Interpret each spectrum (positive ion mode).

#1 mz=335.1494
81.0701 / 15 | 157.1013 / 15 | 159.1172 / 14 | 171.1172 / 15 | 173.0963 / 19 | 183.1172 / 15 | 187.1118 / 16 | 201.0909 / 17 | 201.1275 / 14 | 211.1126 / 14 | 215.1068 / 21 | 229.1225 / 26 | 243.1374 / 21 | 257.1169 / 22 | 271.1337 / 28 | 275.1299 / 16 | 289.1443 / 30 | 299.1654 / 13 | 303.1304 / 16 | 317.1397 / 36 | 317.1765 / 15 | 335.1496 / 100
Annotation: Ion formula C18H23O6+; adduct and structure open. RT 5.7 min.
Fragment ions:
81.0701 = C6H9+
157.1013 = C12H13+
159.1172 = C12H15+
171.1172 = C13H15+
173.0963 = C12H13O+
183.1172 = C14H15+
187.1118 = C13H15O+
201.0909 = C13H13O2+
201.1275 = C14H17O+
211.1126 = C15H15O+
215.1068 = C14H15O2+
229.1225 = C15H17O2+
243.1374 = C16H19O2+ (C2H4O4 lost)
257.1169 = C16H17O3+ (C2H6O3 lost)
271.1337 = C17H19O3+ (CH2O2 + H2O lost)
289.1443 = C17H21O4+ (CH2O2 lost)
317.1397 = C18H21O5+ (H2O lost)
335.1496 = precursor

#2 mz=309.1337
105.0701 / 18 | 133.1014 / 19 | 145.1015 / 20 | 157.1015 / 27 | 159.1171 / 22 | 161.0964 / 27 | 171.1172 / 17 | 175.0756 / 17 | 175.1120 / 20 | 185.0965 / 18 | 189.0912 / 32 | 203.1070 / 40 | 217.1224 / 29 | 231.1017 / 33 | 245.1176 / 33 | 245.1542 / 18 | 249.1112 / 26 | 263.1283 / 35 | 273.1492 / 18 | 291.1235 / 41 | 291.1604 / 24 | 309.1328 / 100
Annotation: Ion formula C16H21O6+; adduct and structure open. RT 5.7 min.
Fragment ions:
105.0701 = C8H9+
133.1014 = C10H13+
145.1015 = C11H13+
157.1015 = C12H13+
159.1171 = C12H15+
161.0964 = C11H13O+
171.1172 = C13H15+
175.0756 = C11H11O2+
175.1120 = C12H15O+
185.0965 = C13H13O+
189.0912 = C12H13O2+
203.1070 = C13H15O2+
217.1224 = C14H17O2+ (C2H4O4 lost)
231.1017 = C14H15O3+ (C2H6O3 lost)
245.1176 = C15H17O3+ (CH2O2 + H2O lost)
263.1283 = C15H19O4+ (CH2O2 lost)
291.1235 = C16H19O5+ (H2O lost)
309.1328 = precursor

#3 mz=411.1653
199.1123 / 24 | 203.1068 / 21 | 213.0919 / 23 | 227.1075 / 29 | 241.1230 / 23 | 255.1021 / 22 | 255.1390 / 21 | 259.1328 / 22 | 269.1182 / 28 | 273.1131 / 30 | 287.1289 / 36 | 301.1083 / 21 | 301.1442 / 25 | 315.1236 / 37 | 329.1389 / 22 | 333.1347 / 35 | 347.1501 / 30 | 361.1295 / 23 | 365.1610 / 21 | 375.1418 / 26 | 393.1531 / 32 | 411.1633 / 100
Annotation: Ion formula C20H27O9+; adduct and structure open. RT 5.7 min.
Fragment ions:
199.1123 = C14H15O+
203.1068 = C13H15O2+
213.0919 = C14H13O2+
227.1075 = C15H15O2+
241.1230 = C16H17O2+
255.1390 = C17H19O2+
259.1328 = C16H19O3+
269.1182 = C17H17O3+
273.1131 = C16H17O4+
287.1289 = C17H19O4+
301.1083 = C17H17O5+
301.1442 = C18H21O4+
315.1236 = C18H19O5+ (C2H8O4 lost)
329.1389 = C19H21O5+ (CH6O4 lost)
333.1347 = C18H21O6+ (C2H6O3 lost)
347.1501 = C19H23O6+ (CH2O2 + H2O lost)
361.1295 = C19H21O7+ (CH6O2 lost)
365.1610 = C19H25O7+ (CH2O2 lost)
411.1633 = precursor

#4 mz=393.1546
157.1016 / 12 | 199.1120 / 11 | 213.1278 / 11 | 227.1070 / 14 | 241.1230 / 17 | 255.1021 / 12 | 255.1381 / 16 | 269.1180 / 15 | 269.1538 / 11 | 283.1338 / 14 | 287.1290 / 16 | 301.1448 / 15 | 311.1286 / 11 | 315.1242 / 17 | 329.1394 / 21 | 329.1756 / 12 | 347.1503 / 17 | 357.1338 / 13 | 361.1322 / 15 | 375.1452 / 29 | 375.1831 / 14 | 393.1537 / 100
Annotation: Ion formula C20H25O8+; adduct and structure open. RT 5.7 min.
Fragment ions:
157.1016 = C12H13+
199.1120 = C14H15O+
213.1278 = C15H17O+
227.1070 = C15H15O2+
241.1230 = C16H17O2+
255.1021 = C16H15O3+
255.1381 = C17H19O2+
269.1180 = C17H17O3+
269.1538 = C18H21O2+
283.1338 = C18H19O3+
287.1290 = C17H19O4+
301.1448 = C18H21O4+ (C2H4O4 lost)
311.1286 = C19H19O4+ (CH6O4 lost)
315.1242 = C18H19O5+ (C2H6O3 lost)
329.1394 = C19H21O5+ (CH2O2 + H2O lost)
347.1503 = C19H23O6+ (CH2O2 lost)
357.1338 = C20H21O6+ (2 H2O lost)
375.1452 = C20H23O7+ (H2O lost)
393.1537 = precursor

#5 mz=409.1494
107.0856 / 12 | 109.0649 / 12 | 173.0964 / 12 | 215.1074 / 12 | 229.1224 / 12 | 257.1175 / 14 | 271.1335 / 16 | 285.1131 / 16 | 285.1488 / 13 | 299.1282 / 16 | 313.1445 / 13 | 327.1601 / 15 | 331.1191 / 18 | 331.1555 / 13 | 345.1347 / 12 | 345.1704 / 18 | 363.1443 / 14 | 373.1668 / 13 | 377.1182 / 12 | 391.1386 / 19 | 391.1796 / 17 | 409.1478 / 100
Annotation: Likely formula C20H24O9 ([M+H]+, ion C20H25O9+). RT 5.7 min.
Fragment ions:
107.0856 = C8H11+
109.0649 = C7H9O+
173.0964 = C12H13O+
215.1074 = C14H15O2+
229.1224 = C15H17O2+
257.1175 = C16H17O3+
271.1335 = C17H19O3+
285.1131 = C17H17O4+
285.1488 = C18H21O3+
299.1282 = C18H19O4+
313.1445 = C19H21O4+ (CH4O5 lost)
331.1191 = C18H19O6+ (C2H6O3 lost)
331.1555 = C19H23O5+ (CH2O4 lost)
345.1347 = C19H21O6+ (CH2O2 + H2O lost)
363.1443 = C19H23O7+ (CH2O2 lost)
391.1386 = C20H23O8+ (H2O lost)
409.1478 = precursor

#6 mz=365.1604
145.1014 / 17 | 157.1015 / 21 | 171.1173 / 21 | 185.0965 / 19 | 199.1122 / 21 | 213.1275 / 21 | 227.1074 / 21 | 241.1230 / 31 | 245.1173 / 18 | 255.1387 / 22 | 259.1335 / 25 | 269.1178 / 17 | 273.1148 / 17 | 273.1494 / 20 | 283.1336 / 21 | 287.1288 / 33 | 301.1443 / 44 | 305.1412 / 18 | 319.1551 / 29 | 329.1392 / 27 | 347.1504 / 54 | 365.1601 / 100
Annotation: Ion formula C19H25O7+; adduct and structure open. RT 5.7 min.
Fragment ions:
145.1014 = C11H13+
157.1015 = C12H13+
171.1173 = C13H15+
185.0965 = C13H13O+
199.1122 = C14H15O+
213.1275 = C15H17O+
227.1074 = C15H15O2+
241.1230 = C16H17O2+
245.1173 = C15H17O3+
255.1387 = C17H19O2+
259.1335 = C16H19O3+
269.1178 = C17H17O3+ (C2H8O4 lost)
273.1494 = C17H21O3+ (C2H4O4 lost)
283.1336 = C18H19O3+ (CH6O4 lost)
287.1288 = C17H19O4+ (C2H6O3 lost)
301.1443 = C18H21O4+ (CH2O2 + H2O lost)
319.1551 = C18H23O5+ (CH2O2 lost)
329.1392 = C19H21O5+ (2 H2O lost)
347.1504 = C19H23O6+ (H2O lost)
365.1601 = precursor

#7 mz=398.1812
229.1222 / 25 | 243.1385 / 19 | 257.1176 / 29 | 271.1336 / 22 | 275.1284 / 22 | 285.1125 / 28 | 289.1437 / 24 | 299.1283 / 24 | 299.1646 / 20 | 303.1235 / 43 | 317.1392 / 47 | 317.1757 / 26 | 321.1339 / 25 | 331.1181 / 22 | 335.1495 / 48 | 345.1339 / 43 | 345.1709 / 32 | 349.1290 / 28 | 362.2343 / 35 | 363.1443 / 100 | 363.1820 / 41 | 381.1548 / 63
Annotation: Likely formula C19H24O8 ([M+NH4]+, ion C19H28NO8+). RT 5.7 min.
Fragment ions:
229.1222 = C15H17O2+
243.1385 = C16H19O2+
257.1176 = C16H17O3+
271.1336 = C17H19O3+
275.1284 = C16H19O4+
285.1125 = C17H17O4+
289.1437 = C17H21O4+
299.1283 = C18H19O4+ (CH9NO4 lost)
303.1235 = C17H19O5+ (C2H9NO3 lost)
317.1392 = C18H21O5+ (CH7NO3 lost)
321.1339 = C17H21O6+ (C2H7NO2 lost)
331.1181 = C18H19O6+ (CH9NO2 lost)
335.1495 = C18H23O6+ (CH5NO2 lost)
345.1339 = C19H21O6+ (2 H2O + NH3 lost)
349.1290 = C18H21O7+ (CH7NO lost)
363.1443 = C19H23O7+ (H2O + NH3 lost)
381.1548 = C19H25O8+ (NH3 lost)

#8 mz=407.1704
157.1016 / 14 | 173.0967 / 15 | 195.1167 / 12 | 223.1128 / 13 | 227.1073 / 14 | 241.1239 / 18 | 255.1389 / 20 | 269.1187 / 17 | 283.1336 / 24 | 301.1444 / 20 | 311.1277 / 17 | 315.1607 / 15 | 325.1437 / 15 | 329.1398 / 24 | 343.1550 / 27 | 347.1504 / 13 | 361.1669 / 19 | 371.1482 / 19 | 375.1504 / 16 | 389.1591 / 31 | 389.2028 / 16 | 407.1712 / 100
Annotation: Likely formula C21H26O8 ([M+H]+, ion C21H27O8+). RT 5.7 min.
Fragment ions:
157.1016 = C12H13+
173.0967 = C12H13O+
195.1167 = C15H15+
223.1128 = C16H15O+
227.1073 = C15H15O2+
255.1389 = C17H19O2+
283.1336 = C18H19O3+
301.1444 = C18H21O4+
311.1277 = C19H19O4+ (C2H8O4 lost)
325.1437 = C20H21O4+ (CH6O4 lost)
329.1398 = C19H21O5+ (C2H6O3 lost)
343.1550 = C20H23O5+ (CH2O2 + H2O lost)
347.1504 = C19H23O6+ (C2H4O2 lost)
389.1591 = C21H25O7+ (H2O lost)
407.1712 = precursor

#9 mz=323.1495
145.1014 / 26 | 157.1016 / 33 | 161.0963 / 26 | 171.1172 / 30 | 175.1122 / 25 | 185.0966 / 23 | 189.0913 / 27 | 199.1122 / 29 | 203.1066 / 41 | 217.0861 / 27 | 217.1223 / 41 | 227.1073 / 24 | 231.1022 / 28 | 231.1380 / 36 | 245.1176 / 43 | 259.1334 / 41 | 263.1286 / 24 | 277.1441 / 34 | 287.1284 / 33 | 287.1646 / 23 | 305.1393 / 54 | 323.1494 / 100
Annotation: Ion formula C17H23O6+; adduct and structure open. RT 5.7 min.
Fragment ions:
145.1014 = C11H13+
157.1016 = C12H13+
161.0963 = C11H13O+
171.1172 = C13H15+
175.1122 = C12H15O+
185.0966 = C13H13O+
189.0913 = C12H13O2+
199.1122 = C14H15O+
203.1066 = C13H15O2+
217.0861 = C13H13O3+
217.1223 = C14H17O2+
227.1073 = C15H15O2+ (C2H8O4 lost)
231.1022 = C14H15O3+ (C3H8O3 lost)
231.1380 = C15H19O2+ (C2H4O4 lost)
245.1176 = C15H17O3+ (C2H6O3 lost)
259.1334 = C16H19O3+ (CH2O2 + H2O lost)
263.1286 = C15H19O4+ (C2H4O2 lost)
277.1441 = C16H21O4+ (CH2O2 lost)
287.1284 = C17H19O4+ (2 H2O lost)
305.1393 = C17H21O5+ (H2O lost)
323.1494 = precursor

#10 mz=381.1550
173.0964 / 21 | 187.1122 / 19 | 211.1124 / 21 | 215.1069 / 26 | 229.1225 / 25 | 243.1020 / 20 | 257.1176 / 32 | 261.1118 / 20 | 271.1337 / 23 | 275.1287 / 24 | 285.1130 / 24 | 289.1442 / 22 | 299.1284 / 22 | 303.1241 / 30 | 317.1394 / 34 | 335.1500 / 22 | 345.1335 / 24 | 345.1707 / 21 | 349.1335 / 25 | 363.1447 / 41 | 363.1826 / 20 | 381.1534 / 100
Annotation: Ion formula C19H25O8+; adduct and structure open. RT 5.7 min.
Fragment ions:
173.0964 = C12H13O+
187.1122 = C13H15O+
211.1124 = C15H15O+
215.1069 = C14H15O2+
229.1225 = C15H17O2+
243.1020 = C15H15O3+
257.1176 = C16H17O3+
261.1118 = C15H17O4+
271.1337 = C17H19O3+
275.1287 = C16H19O4+
285.1130 = C17H17O4+ (C2H8O4 lost)
289.1442 = C17H21O4+ (C2H4O4 lost)
299.1284 = C18H19O4+ (CH6O4 lost)
303.1241 = C17H19O5+ (C2H6O3 lost)
317.1394 = C18H21O5+ (CH2O2 + H2O lost)
335.1500 = C18H23O6+ (CH2O2 lost)
345.1335 = C19H21O6+ (2 H2O lost)
363.1447 = C19H23O7+ (H2O lost)
381.1534 = precursor

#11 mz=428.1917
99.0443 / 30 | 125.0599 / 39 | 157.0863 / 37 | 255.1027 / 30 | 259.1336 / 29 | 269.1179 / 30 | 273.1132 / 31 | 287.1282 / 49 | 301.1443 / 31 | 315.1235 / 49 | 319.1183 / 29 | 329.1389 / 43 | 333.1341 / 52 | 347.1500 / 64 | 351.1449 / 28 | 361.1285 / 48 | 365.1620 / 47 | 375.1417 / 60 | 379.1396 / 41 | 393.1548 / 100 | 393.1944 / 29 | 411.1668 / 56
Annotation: Ion formula C20H30NO9+; adduct and structure open. RT 5.7 min.
Fragment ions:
99.0443 = C5H7O2+
125.0599 = C7H9O2+
157.0863 = C8H13O3+
259.1336 = C16H19O3+
269.1179 = C17H17O3+
287.1282 = C17H19O4+
301.1443 = C18H21O4+
315.1235 = C18H19O5+
319.1183 = C17H19O6+
329.1389 = C19H21O5+ (CH9NO4 lost)
333.1341 = C18H21O6+ (C2H9NO3 lost)
347.1500 = C19H23O6+ (CH7NO3 lost)
351.1449 = C18H23O7+ (C2H7NO2 lost)
361.1285 = C19H21O7+ (CH9NO2 lost)
379.1396 = C19H23O8+ (CH7NO lost)
393.1548 = C20H25O8+ (H2O + NH3 lost)
411.1668 = C20H27O9+ (NH3 lost)

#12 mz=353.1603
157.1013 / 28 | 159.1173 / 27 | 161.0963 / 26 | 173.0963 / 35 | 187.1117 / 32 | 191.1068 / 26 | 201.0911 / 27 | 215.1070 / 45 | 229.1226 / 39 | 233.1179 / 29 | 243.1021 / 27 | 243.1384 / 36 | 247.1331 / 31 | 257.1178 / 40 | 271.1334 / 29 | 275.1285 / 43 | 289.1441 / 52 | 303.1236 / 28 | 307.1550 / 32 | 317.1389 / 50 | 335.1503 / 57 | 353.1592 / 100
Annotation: Ion formula C18H25O7+; adduct and structure open. RT 5.7 min.
Fragment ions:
157.1013 = C12H13+
159.1173 = C12H15+
161.0963 = C11H13O+
173.0963 = C12H13O+
187.1117 = C13H15O+
191.1068 = C12H15O2+
201.0911 = C13H13O2+
215.1070 = C14H15O2+
229.1226 = C15H17O2+
233.1179 = C14H17O3+
243.1021 = C15H15O3+
243.1384 = C16H19O2+
247.1331 = C15H19O3+
257.1178 = C16H17O3+ (C2H8O4 lost)
271.1334 = C17H19O3+ (CH6O4 lost)
275.1285 = C16H19O4+ (C2H6O3 lost)
289.1441 = C17H21O4+ (CH2O2 + H2O lost)
303.1236 = C17H19O5+ (CH6O2 lost)
307.1550 = C17H23O5+ (CH2O2 lost)
317.1389 = C18H21O5+ (2 H2O lost)
335.1503 = C18H23O6+ (H2O lost)
353.1592 = precursor

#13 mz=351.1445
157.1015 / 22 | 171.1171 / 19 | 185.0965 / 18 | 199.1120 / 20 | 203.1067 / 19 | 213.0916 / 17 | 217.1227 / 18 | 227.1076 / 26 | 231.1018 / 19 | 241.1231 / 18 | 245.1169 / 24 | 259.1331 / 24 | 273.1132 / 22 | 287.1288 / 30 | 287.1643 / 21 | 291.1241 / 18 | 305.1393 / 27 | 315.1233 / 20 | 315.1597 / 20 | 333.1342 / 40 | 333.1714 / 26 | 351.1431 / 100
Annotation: Ion formula C18H23O7+; adduct and structure open. RT 5.7 min.
Fragment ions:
157.1015 = C12H13+
171.1171 = C13H15+
185.0965 = C13H13O+
199.1120 = C14H15O+
203.1067 = C13H15O2+
213.0916 = C14H13O2+
217.1227 = C14H17O2+
227.1076 = C15H15O2+
231.1018 = C14H15O3+
241.1231 = C16H17O2+
245.1169 = C15H17O3+
259.1331 = C16H19O3+ (C2H4O4 lost)
273.1132 = C16H17O4+ (C2H6O3 lost)
287.1288 = C17H19O4+ (CH2O2 + H2O lost)
291.1241 = C16H19O5+ (C2H4O2 lost)
305.1393 = C17H21O5+ (CH2O2 lost)
315.1233 = C18H19O5+ (2 H2O lost)
333.1342 = C18H21O6+ (H2O lost)
351.1431 = precursor

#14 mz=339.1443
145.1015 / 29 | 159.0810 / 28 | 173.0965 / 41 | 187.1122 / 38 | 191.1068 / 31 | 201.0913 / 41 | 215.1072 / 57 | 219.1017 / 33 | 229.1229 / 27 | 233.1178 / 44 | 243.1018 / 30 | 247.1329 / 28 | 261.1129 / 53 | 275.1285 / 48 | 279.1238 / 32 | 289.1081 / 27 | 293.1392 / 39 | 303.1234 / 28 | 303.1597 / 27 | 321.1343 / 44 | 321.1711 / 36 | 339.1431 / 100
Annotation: Ion formula C17H23O7+; adduct and structure open. RT 5.8 min.
Fragment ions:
145.1015 = C11H13+
159.0810 = C11H11O+
173.0965 = C12H13O+
187.1122 = C13H15O+
191.1068 = C12H15O2+
201.0913 = C13H13O2+
215.1072 = C14H15O2+
219.1017 = C13H15O3+
229.1229 = C15H17O2+
233.1178 = C14H17O3+
243.1018 = C15H15O3+ (C2H8O4 lost)
247.1329 = C15H19O3+ (C2H4O4 lost)
261.1129 = C15H17O4+ (C2H6O3 lost)
275.1285 = C16H19O4+ (CH2O2 + H2O lost)
279.1238 = C15H19O5+ (C2H4O2 lost)
289.1081 = C16H17O5+ (CH6O2 lost)
293.1392 = C16H21O5+ (CH2O2 lost)
303.1234 = C17H19O5+ (2 H2O lost)
321.1343 = C17H21O6+ (H2O lost)
339.1431 = precursor

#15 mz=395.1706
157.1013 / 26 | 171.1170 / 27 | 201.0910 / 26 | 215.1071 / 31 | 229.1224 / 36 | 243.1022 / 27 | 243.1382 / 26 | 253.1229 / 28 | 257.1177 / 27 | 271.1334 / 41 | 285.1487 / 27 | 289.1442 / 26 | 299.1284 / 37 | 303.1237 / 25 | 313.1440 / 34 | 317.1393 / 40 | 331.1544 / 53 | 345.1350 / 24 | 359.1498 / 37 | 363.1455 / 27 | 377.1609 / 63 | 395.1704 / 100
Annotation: Likely formula C20H26O8 ([M+H]+, ion C20H27O8+). RT 5.8 min.
Fragment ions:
157.1013 = C12H13+
171.1170 = C13H15+
201.0910 = C13H13O2+
215.1071 = C14H15O2+
229.1224 = C15H17O2+
243.1022 = C15H15O3+
243.1382 = C16H19O2+
253.1229 = C17H17O2+
257.1177 = C16H17O3+
271.1334 = C17H19O3+
285.1487 = C18H21O3+
289.1442 = C17H21O4+
299.1284 = C18H19O4+ (C2H8O4 lost)
303.1237 = C17H19O5+ (C3H8O3 lost)
313.1440 = C19H21O4+ (CH6O4 lost)
317.1393 = C18H21O5+ (C2H6O3 lost)
331.1544 = C19H23O5+ (CH2O2 + H2O lost)
359.1498 = C20H23O6+ (2 H2O lost)
363.1455 = C19H23O7+ (CH4O lost)
377.1609 = C20H25O7+ (H2O lost)
395.1704 = precursor

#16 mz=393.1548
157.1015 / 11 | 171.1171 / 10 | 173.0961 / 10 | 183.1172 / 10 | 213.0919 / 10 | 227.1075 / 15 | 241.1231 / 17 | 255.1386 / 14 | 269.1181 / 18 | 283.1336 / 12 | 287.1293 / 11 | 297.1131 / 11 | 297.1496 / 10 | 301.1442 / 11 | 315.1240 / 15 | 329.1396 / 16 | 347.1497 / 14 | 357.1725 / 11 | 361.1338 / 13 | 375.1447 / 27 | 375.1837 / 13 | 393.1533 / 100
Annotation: Ion formula C20H25O8+; adduct and structure open. RT 5.8 min.
Fragment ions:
157.1015 = C12H13+
171.1171 = C13H15+
173.0961 = C12H13O+
183.1172 = C14H15+
213.0919 = C14H13O2+
227.1075 = C15H15O2+
241.1231 = C16H17O2+
255.1386 = C17H19O2+
269.1181 = C17H17O3+
283.1336 = C18H19O3+
297.1131 = C18H17O4+ (C2H8O4 lost)
297.1496 = C19H21O3+ (CH4O5 lost)
301.1442 = C18H21O4+ (C2H4O4 lost)
315.1240 = C18H19O5+ (C2H6O3 lost)
329.1396 = C19H21O5+ (CH2O2 + H2O lost)
347.1497 = C19H23O6+ (CH2O2 lost)
375.1447 = C20H23O7+ (H2O lost)
393.1533 = precursor

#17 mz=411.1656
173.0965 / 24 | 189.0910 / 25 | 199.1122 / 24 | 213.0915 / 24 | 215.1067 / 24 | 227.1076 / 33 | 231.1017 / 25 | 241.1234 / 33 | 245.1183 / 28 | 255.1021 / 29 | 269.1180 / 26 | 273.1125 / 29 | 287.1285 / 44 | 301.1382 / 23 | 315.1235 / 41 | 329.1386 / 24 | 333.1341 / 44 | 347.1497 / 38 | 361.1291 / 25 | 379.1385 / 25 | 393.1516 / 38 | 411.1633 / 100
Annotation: Ion formula C20H27O9+; adduct and structure open. RT 5.8 min.
Fragment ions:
173.0965 = C12H13O+
189.0910 = C12H13O2+
199.1122 = C14H15O+
213.0915 = C14H13O2+
215.1067 = C14H15O2+
227.1076 = C15H15O2+
231.1017 = C14H15O3+
241.1234 = C16H17O2+
245.1183 = C15H17O3+
269.1180 = C17H17O3+
273.1125 = C16H17O4+
287.1285 = C17H19O4+
315.1235 = C18H19O5+ (C2H8O4 lost)
329.1386 = C19H21O5+ (CH6O4 lost)
333.1341 = C18H21O6+ (C2H6O3 lost)
347.1497 = C19H23O6+ (CH2O2 + H2O lost)
361.1291 = C19H21O7+ (CH6O2 lost)
379.1385 = C19H23O8+ (CH4O lost)
411.1633 = precursor

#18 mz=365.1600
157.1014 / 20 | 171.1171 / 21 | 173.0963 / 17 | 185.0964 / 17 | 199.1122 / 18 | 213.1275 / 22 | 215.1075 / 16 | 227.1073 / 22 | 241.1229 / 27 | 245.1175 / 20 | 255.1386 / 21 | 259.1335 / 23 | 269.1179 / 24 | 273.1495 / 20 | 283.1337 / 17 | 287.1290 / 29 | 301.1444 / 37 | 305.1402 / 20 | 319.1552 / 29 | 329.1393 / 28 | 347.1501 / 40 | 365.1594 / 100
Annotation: Ion formula C19H25O7+; adduct and structure open. RT 5.8 min.
Fragment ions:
157.1014 = C12H13+
171.1171 = C13H15+
173.0963 = C12H13O+
185.0964 = C13H13O+
199.1122 = C14H15O+
213.1275 = C15H17O+
215.1075 = C14H15O2+
227.1073 = C15H15O2+
241.1229 = C16H17O2+
245.1175 = C15H17O3+
255.1386 = C17H19O2+
259.1335 = C16H19O3+
269.1179 = C17H17O3+ (C2H8O4 lost)
273.1495 = C17H21O3+ (C2H4O4 lost)
283.1337 = C18H19O3+ (CH6O4 lost)
287.1290 = C17H19O4+ (C2H6O3 lost)
301.1444 = C18H21O4+ (CH2O2 + H2O lost)
319.1552 = C18H23O5+ (CH2O2 lost)
329.1393 = C19H21O5+ (2 H2O lost)
347.1501 = C19H23O6+ (H2O lost)
365.1594 = precursor

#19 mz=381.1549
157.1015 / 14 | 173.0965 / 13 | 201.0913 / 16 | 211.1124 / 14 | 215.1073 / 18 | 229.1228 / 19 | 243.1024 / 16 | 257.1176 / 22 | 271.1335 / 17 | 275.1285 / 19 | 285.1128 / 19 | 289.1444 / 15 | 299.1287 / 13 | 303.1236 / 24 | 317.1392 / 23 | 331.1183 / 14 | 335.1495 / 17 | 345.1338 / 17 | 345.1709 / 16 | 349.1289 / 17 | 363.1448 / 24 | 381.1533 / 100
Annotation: Ion formula C19H25O8+; adduct and structure open. RT 5.8 min.
Fragment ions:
157.1015 = C12H13+
173.0965 = C12H13O+
201.0913 = C13H13O2+
211.1124 = C15H15O+
215.1073 = C14H15O2+
229.1228 = C15H17O2+
243.1024 = C15H15O3+
257.1176 = C16H17O3+
271.1335 = C17H19O3+
275.1285 = C16H19O4+
285.1128 = C17H17O4+ (C2H8O4 lost)
289.1444 = C17H21O4+ (C2H4O4 lost)
299.1287 = C18H19O4+ (CH6O4 lost)
303.1236 = C17H19O5+ (C2H6O3 lost)
317.1392 = C18H21O5+ (CH2O2 + H2O lost)
331.1183 = C18H19O6+ (CH6O2 lost)
335.1495 = C18H23O6+ (CH2O2 lost)
345.1338 = C19H21O6+ (2 H2O lost)
349.1289 = C18H21O7+ (CH4O lost)
363.1448 = C19H23O7+ (H2O lost)
381.1533 = precursor

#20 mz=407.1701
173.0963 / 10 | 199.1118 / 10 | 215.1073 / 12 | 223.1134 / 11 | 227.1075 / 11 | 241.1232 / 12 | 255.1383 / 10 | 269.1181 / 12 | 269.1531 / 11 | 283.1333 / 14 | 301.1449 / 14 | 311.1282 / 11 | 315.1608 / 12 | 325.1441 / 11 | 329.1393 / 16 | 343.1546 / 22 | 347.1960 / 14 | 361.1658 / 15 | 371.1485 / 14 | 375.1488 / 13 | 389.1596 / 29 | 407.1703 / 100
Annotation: Ion formula C21H27O8+; adduct and structure open. RT 5.8 min.
Fragment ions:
173.0963 = C12H13O+
199.1118 = C14H15O+
215.1073 = C14H15O2+
227.1075 = C15H15O2+
241.1232 = C16H17O2+
255.1383 = C17H19O2+
269.1181 = C17H17O3+
269.1531 = C18H21O2+
283.1333 = C18H19O3+
301.1449 = C18H21O4+
311.1282 = C19H19O4+ (C2H8O4 lost)
325.1441 = C20H21O4+ (CH6O4 lost)
329.1393 = C19H21O5+ (C2H6O3 lost)
343.1546 = C20H23O5+ (CH2O2 + H2O lost)
361.1658 = C20H25O6+ (CH2O2 lost)
371.1485 = C21H23O6+ (2 H2O lost)
389.1596 = C21H25O7+ (H2O lost)
407.1703 = precursor

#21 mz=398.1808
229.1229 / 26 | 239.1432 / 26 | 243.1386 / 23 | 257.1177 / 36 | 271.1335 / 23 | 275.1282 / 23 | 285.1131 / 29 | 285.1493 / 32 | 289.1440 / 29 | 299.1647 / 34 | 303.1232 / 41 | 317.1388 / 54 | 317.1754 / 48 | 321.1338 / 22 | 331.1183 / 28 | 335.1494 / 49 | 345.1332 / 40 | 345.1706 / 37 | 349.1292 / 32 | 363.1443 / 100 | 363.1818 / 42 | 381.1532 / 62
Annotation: Likely formula C19H24O8 ([M+NH4]+, ion C19H28NO8+). RT 5.8 min.
Fragment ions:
229.1229 = C15H17O2+
239.1432 = C17H19O+
243.1386 = C16H19O2+
257.1177 = C16H17O3+
271.1335 = C17H19O3+
275.1282 = C16H19O4+
285.1131 = C17H17O4+
285.1493 = C18H21O3+
289.1440 = C17H21O4+
303.1232 = C17H19O5+ (C2H9NO3 lost)
317.1388 = C18H21O5+ (CH7NO3 lost)
321.1338 = C17H21O6+ (C2H7NO2 lost)
331.1183 = C18H19O6+ (CH9NO2 lost)
335.1494 = C18H23O6+ (CH5NO2 lost)
345.1332 = C19H21O6+ (2 H2O + NH3 lost)
349.1292 = C18H21O7+ (CH7NO lost)
363.1443 = C19H23O7+ (H2O + NH3 lost)

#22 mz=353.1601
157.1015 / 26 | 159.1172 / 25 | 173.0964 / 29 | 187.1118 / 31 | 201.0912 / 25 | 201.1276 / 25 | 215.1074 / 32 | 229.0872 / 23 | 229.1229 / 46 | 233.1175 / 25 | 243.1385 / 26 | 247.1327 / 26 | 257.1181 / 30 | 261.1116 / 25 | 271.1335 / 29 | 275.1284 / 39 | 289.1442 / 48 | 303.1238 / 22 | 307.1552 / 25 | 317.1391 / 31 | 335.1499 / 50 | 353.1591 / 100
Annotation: Likely formula C18H24O7 ([M+H]+, ion C18H25O7+). RT 5.8 min.
Fragment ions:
157.1015 = C12H13+
159.1172 = C12H15+
173.0964 = C12H13O+
187.1118 = C13H15O+
201.0912 = C13H13O2+
201.1276 = C14H17O+
215.1074 = C14H15O2+
229.1229 = C15H17O2+
233.1175 = C14H17O3+
243.1385 = C16H19O2+
247.1327 = C15H19O3+
257.1181 = C16H17O3+ (C2H8O4 lost)
261.1116 = C15H17O4+ (C3H8O3 lost)
271.1335 = C17H19O3+ (CH6O4 lost)
275.1284 = C16H19O4+ (C2H6O3 lost)
289.1442 = C17H21O4+ (CH2O2 + H2O lost)
303.1238 = C17H19O5+ (CH6O2 lost)
307.1552 = C17H23O5+ (CH2O2 lost)
317.1391 = C18H21O5+ (2 H2O lost)
335.1499 = C18H23O6+ (H2O lost)
353.1591 = precursor

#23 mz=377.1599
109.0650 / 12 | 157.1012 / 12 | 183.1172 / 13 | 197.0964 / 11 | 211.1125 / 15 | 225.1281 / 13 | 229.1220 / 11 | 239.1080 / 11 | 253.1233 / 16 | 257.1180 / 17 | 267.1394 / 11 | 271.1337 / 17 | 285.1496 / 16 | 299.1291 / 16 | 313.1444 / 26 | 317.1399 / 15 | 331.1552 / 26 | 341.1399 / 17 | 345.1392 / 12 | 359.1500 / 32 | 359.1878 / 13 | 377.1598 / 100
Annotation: Ion formula C20H25O7+; adduct and structure open. RT 5.9 min.
Fragment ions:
109.0650 = C7H9O+
157.1012 = C12H13+
183.1172 = C14H15+
197.0964 = C14H13O+
211.1125 = C15H15O+
225.1281 = C16H17O+
229.1220 = C15H17O2+
239.1080 = C16H15O2+
253.1233 = C17H17O2+
257.1180 = C16H17O3+
267.1394 = C18H19O2+
271.1337 = C17H19O3+
285.1496 = C18H21O3+ (C2H4O4 lost)
299.1291 = C18H19O4+ (C2H6O3 lost)
313.1444 = C19H21O4+ (CH2O2 + H2O lost)
331.1552 = C19H23O5+ (CH2O2 lost)
341.1399 = C20H21O5+ (2 H2O lost)
359.1500 = C20H23O6+ (H2O lost)
377.1598 = precursor

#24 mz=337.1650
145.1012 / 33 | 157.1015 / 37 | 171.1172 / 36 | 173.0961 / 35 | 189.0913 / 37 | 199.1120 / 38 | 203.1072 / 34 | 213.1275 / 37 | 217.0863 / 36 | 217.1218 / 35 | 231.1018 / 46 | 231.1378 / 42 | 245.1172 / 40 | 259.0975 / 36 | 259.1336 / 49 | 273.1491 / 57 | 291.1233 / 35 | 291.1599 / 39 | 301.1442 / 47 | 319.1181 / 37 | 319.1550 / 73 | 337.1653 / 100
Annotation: Ion formula C18H25O6+; adduct and structure open. RT 5.9 min.
Fragment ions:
145.1012 = C11H13+
157.1015 = C12H13+
171.1172 = C13H15+
173.0961 = C12H13O+
189.0913 = C12H13O2+
199.1120 = C14H15O+
203.1072 = C13H15O2+
213.1275 = C15H17O+
217.0863 = C13H13O3+
217.1218 = C14H17O2+
231.1018 = C14H15O3+
231.1378 = C15H19O2+
245.1172 = C15H17O3+ (C3H8O3 lost)
259.0975 = C15H15O4+ (C3H10O2 lost)
259.1336 = C16H19O3+ (C2H6O3 lost)
273.1491 = C17H21O3+ (CH2O2 + H2O lost)
291.1233 = C16H19O5+ (C2H6O lost)
291.1599 = C17H23O4+ (CH2O2 lost)
301.1442 = C18H21O4+ (2 H2O lost)
319.1550 = C18H23O5+ (H2O lost)
337.1653 = precursor

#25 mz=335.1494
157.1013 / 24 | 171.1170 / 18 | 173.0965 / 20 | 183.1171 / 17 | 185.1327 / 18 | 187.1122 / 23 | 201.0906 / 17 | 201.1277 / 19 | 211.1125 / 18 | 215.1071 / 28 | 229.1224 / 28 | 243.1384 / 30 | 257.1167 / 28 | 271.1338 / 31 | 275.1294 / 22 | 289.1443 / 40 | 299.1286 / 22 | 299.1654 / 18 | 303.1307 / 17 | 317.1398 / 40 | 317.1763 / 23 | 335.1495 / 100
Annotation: Ion formula C18H23O6+; adduct and structure open. RT 5.9 min.
Fragment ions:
157.1013 = C12H13+
171.1170 = C13H15+
173.0965 = C12H13O+
183.1171 = C14H15+
185.1327 = C14H17+
187.1122 = C13H15O+
201.0906 = C13H13O2+
201.1277 = C14H17O+
211.1125 = C15H15O+
215.1071 = C14H15O2+
229.1224 = C15H17O2+
243.1384 = C16H19O2+ (C2H4O4 lost)
257.1167 = C16H17O3+ (C2H6O3 lost)
271.1338 = C17H19O3+ (CH2O2 + H2O lost)
289.1443 = C17H21O4+ (CH2O2 lost)
299.1286 = C18H19O4+ (2 H2O lost)
317.1398 = C18H21O5+ (H2O lost)
335.1495 = precursor

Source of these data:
Source given for the study: environmental samples
Mass spectrometer: Q Exactive
Preparation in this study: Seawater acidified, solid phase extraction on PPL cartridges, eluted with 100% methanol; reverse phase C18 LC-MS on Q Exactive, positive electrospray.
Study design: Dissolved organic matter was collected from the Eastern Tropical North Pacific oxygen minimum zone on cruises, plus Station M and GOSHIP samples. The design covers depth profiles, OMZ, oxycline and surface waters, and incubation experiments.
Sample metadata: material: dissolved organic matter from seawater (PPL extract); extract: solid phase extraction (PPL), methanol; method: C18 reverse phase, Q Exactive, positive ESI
Study: Lab ETNP 2017 and 2018
Repository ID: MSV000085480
